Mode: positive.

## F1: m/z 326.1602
95.0857 (31, C7H11+), 119.0857 (11, C9H11+), 133.1014 (11, C10H13+), 161.0963 (18, C11H13O+), 175.1119 (27, C12H15O+), 193.1225 (17, C12H17O2+), 202.1227 (16, C13H16NO+), 203.1069 (27, C13H15O2+), 220.1331 (10, C13H18NO2+), 230.1178 (11, C14H16NO2+ (C2H8O4 lost)), 248.1282 (22, C14H18NO3+ (C2H6O3 lost)), 266.1393 (15, C14H20NO4+ (C2H4O2 lost)), 280.1544 (49, C15H22NO4+ (CH2O2 lost)), 294.1342 (15, C15H20NO5+ (CH4O lost)), 308.1141 (18), 308.1503 (20, C16H22NO5+ (H2O lost)), 309.1326 (12), 326.1608 (100, precursor)
Call: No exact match. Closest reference: 3-Pyrrolidineacetic acid, 2-carboxy-4-[(1Z,3E,5R)-5-carboxy-1-methyl-1,3-hexadien-1-yl]-, (2S,3S,4S)-, CC(=CC=CC(C)C(=O)O)C1CNC(C(=O)O)C1CC(=O)O ([M+H]+ 312.1442), shifted by +14.0157 (+CH2). Likely C16H23NO6, observed as [M+H]+. The link is tentative. RT = 4.4 min

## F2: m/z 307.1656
145.1014 (3), 157.1013 (3), 159.1171 (2), 173.0961 (3, C12H13O+), 187.1111 (2), 201.0890 (2), 215.1056 (3), 229.1354 (8), 243.1003 (3), 243.1378 (3), 247.1067 (2), 257.1290 (3, C15H17N2O2+ (CH6O2 lost)), 261.1154 (4), 261.1595 (8, C15H21N2O2+ (CH2O2 lost)), 275.1393 (16, C15H19N2O3+ (CH4O lost)), 289.1147 (5), 289.1549 (69, C16H21N2O3+ (H2O lost)), 307.1656 (100, precursor)
Call: Ion C16H23N2O4+, likely [M+H]+ of C16H22N2O4; structure open. Estimated probability 0.74. RT = 4.2 min

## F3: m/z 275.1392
122.0601 (23, C7H8NO+), 133.1014 (7, C10H13+), 157.1015 (8, C12H13+), 159.1168 (13, C12H15+), 161.0961 (12, C11H13O+), 173.0956 (7, C12H13O+), 187.1112 (12, C13H15O+ (C2H4N2O2 lost)), 188.1070 (15, C12H14NO+ (C3H5NO2 lost)), 201.0905 (7, C13H13O2+ (C2H6N2O lost)), 202.1228 (7, C13H16NO+ (C2H3NO2 lost)), 204.1386 (18, C13H18NO+ (C2HNO2 lost)), 229.1234 (8), 230.1181 (32, C14H16NO2+ (CH3NO lost)), 231.1146 (9), 232.1338 (7, C14H18NO2+ (HNCO lost)), 247.1433 (7), 257.1261 (7), 275.1388 (100, precursor)
Call: The ion is C15H19N2O3+. Estimated probability 1.00. RT = 4.3 min

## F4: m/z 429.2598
93.0701 (5, C7H9+), 107.0856 (5, C8H11+), 119.0856 (6, C9H11+), 121.0649 (6, C8H9O+), 124.0758 (11, C7H10NO+), 136.1121 (5, C9H14N+), 147.1170 (13, C11H15+), 148.0757 (11, C9H10NO+), 149.0597 (5, C9H9O2+), 166.0864 (21, C9H12NO2+), 175.1120 (7, C12H15O+), 184.0972 (6, C9H14NO3+), 192.1386 (7, C12H18NO+), 202.1079 (7, C9H16NO4+), 375.2280 (16, C21H31N2O4+ (3 H2O lost)), 393.2387 (53, C21H33N2O5+ (2 H2O lost)), 411.2496 (100, C21H35N2O6+ (H2O lost)), 429.2618 (24, precursor)
Call: Ion C21H37N2O7+, likely [M+H]+ of C21H36N2O7; structure open. Estimated probability 0.98. RT = 4.2 min

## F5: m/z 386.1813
87.0442 (54, C4H7O2+), 89.0598 (37, C4H9O2+), 99.0441 (100, C5H7O2+), 117.0548 (23, C5H9O3+), 131.0703 (22, C6H11O3+), 133.0862 (18, C6H13O3+), 245.1175 (20, C15H17O3+), 259.1323 (23, C16H19O3+), 287.1281 (37, C17H19O4+ (CH9NO4 lost)), 305.1022 (26, C16H17O6+ (C2H11NO2 lost)), 305.1387 (46, C17H21O5+ (CH7NO3 lost)), 315.1228 (21, C18H19O5+ (H9NO3 lost)), 323.1124 (27, C16H19O7+ (C2H9NO lost)), 323.1491 (31, C17H23O6+ (CH5NO2 lost)), 333.1336 (63, C18H21O6+ (2 H2O + NH3 lost)), 351.1071 (44), 351.1444 (80, C18H23O7+ (H2O + NH3 lost)), 369.1569 (44)
Call: Ion C18H28NO8+, likely [M+NH4]+ of C18H24O8; structure open. Estimated probability 0.97. RT = 4.4 min

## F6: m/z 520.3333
87.0443 (10, C4H7O2+), 89.0599 (100, C4H9O2+ (piece *CCOCCO)), 95.0496 (3), 107.0704 (3), 131.0701 (4, C6H11O3+), 133.0861 (67, C6H13O3+ (piece *CCOCCOCCO)), 153.0549 (2), 175.0968 (2, C8H15O4+), 177.1125 (20, C8H17O4+ (piece *CCOCCOCCOCCO)), 221.1387 (2, C10H21O5+ (piece *CCOCCOCCOCCOCCO)), 503.3076 (9, C22H47O12+ (NH3 lost))
Call: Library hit: undecaethylene glycol; C22H46O12; [M+NH4]+; C(COCCOCCOCCOCCOCCOCCOCCO)OCCOCCOCCO. (Organooxygen compounds). RT = 4.4 min

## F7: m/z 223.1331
95.0493 (12, C6H7O+), 97.0649 (28, C6H9O+), 107.0857 (13, C8H11+), 109.0649 (65, C7H9O+), 119.0857 (12, C9H11+), 121.1013 (18, C9H13+), 135.0807 (14, C9H11O+ (C4H8O2 lost)), 135.1169 (32, C10H15+ (C3H4O3 lost)), 145.1014 (18, C11H13+ (C2H6O3 lost)), 159.1170 (25, C12H15+ (CH2O2 + H2O lost)), 163.0756 (13, C10H11O2+ (C3H8O lost)), 163.1119 (47, C11H15O+ (C2H4O2 lost)), 167.0705 (12, C9H11O3+ (C4H8 lost)), 177.0912 (15, C11H13O2+ (C2H6O lost)), 177.1271 (35, C12H17O+ (CH2O2 lost)), 187.1119 (18, C13H15O+ (2 H2O lost)), 205.1219 (49, C13H17O2+ (H2O lost)), 223.1318 (100, precursor)
Call: The ion is C13H19O3+. Estimated probability 1.00. RT = 4.4 min

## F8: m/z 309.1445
84.0446 (14, C4H6NO+), 120.0809 (100, C8H10N+), 121.0649 (10, C8H9O+), 133.1013 (19, C10H13+), 135.1169 (11, C10H15+), 161.0963 (9, C11H13O+), 163.0755 (10, C10H11O2+), 180.1021 (60, C10H14NO2+), 203.1062 (13, C13H15O2+), 217.1206 (9), 245.1165 (14), 250.1076 (23, C13H16NO4+ (C2H5NO lost)), 277.1190 (15, C14H17N2O4+ (CH4O lost)), 291.1302 (25), 291.1687 (15), 292.1186 (16, C15H18NO5+ (NH3 lost)), 292.1548 (10), 309.1435 (49, precursor)
Call: Ion C15H21N2O5+, likely [M+H]+ of C15H20N2O5; structure open. Estimated probability 0.97. RT = 4.2 min.
Ranked candidates for C15H20N2O5 [M+H]+: COC(=O)C(Cc1ccccc1)NC(=O)CCC(N)C(=O)O (in silico): 0.10; something else: 0.90

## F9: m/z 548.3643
87.0443 (9, C4H7O2+), 89.0599 (100, C4H9O2+), 107.0705 (2), 131.0704 (5, C6H11O3+), 133.0861 (76, C6H13O3+), 175.0967 (2), 177.1125 (29, C8H17O4+), 221.1390 (4), 283.1754 (2), 503.3070 (16, C22H47O12+ (C2H7N lost)), 548.3645 (11, precursor)
Call: Ion C24H54NO12+, likely [M+NH4]+ of C24H50O12; structure open. Class: Organooxygen compounds. Estimated probability 0.95. RT = 4.3 min.
Ranked candidates for C24H50O12 [M+NH4]+: CCOCCOCCOCCOCCOCCOCCOCCOCCOCCOCCOCCO (in silico): 0.13; something else: 0.87

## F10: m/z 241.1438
85.0286 (18, C4H5O2+), 95.0856 (4, C7H11+), 101.0234 (87, C4H5O3+), 107.0856 (12, C8H11+), 109.0648 (11, C7H9O+), 121.0649 (10, C8H9O+), 121.1012 (13, C9H13+), 123.0805 (6, C8H11O+), 123.1168 (36, C9H15+), 125.0961 (8, C8H13O+), 139.1118 (8, C9H15O+), 149.0599 (5), 149.0962 (5, C10H13O+ (C3H8O3 lost)), 165.0911 (20, C10H13O2+ (C3H8O2 lost)), 167.0703 (7, C9H11O3+ (C4H10O lost)), 205.1225 (7, C13H17O2+ (2 H2O lost)), 223.1330 (100, C13H19O3+ (H2O lost)), 241.1434 (45, precursor)
Call: Ion C13H21O4+, likely [M+H]+ of C13H20O4; structure open. Estimated probability 0.95. RT = 4.4 min

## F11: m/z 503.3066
87.0443 (9, C4H7O2+), 89.0599 (100, C4H9O2+ (piece *CCOCCO)), 107.0706 (3, C4H11O3+ (piece *OCCOCCO)), 131.0705 (3, C6H11O3+), 133.0861 (59, C6H13O3+ (piece *CCOCCOCCO)), 177.1124 (13, C8H17O4+ (piece *CCOCCOCCOCCO))
Call: undecaethylene glycol, C22H46O12, [M+H]+, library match (level 2). SMILES OCCOCCOCCOCCOCCOCCOCCOCCOCCOCCOCCO. Belongs to Organooxygen compounds. Co-elutes with F9, which gives this ion as a fragment: possibly formed in the source. RT = 4.3 min

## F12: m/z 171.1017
83.0493 (2), 83.0857 (22, C6H11+ (C3H4O3 lost)), 93.0700 (26, C7H9+ (C2H6O3 lost)), 107.0857 (36, C8H11+ (CH2O2 + H2O lost)), 111.0441 (5), 111.0806 (100, C7H11O+ (C2H4O2 lost)), 125.0963 (78, C8H13O+ (CH2O2 lost)), 135.0806 (3, C9H11O+ (2 H2O lost)), 153.0912 (23, C9H13O2+ (H2O lost)), 171.1017 (4, precursor)
Call: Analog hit: 3-phenyllactic acid | O=C(O)C(O)Cc1ccccc1 | [M+H]+ | delta +4.0313 | +H4. Ion C9H15O3+, neutral C9H14O3. Likely change: four more hydrogens. The link is tentative. RT = 4.2 min

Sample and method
Source given for the study: environmental samples
Acquired on: Q Exactive
Preparation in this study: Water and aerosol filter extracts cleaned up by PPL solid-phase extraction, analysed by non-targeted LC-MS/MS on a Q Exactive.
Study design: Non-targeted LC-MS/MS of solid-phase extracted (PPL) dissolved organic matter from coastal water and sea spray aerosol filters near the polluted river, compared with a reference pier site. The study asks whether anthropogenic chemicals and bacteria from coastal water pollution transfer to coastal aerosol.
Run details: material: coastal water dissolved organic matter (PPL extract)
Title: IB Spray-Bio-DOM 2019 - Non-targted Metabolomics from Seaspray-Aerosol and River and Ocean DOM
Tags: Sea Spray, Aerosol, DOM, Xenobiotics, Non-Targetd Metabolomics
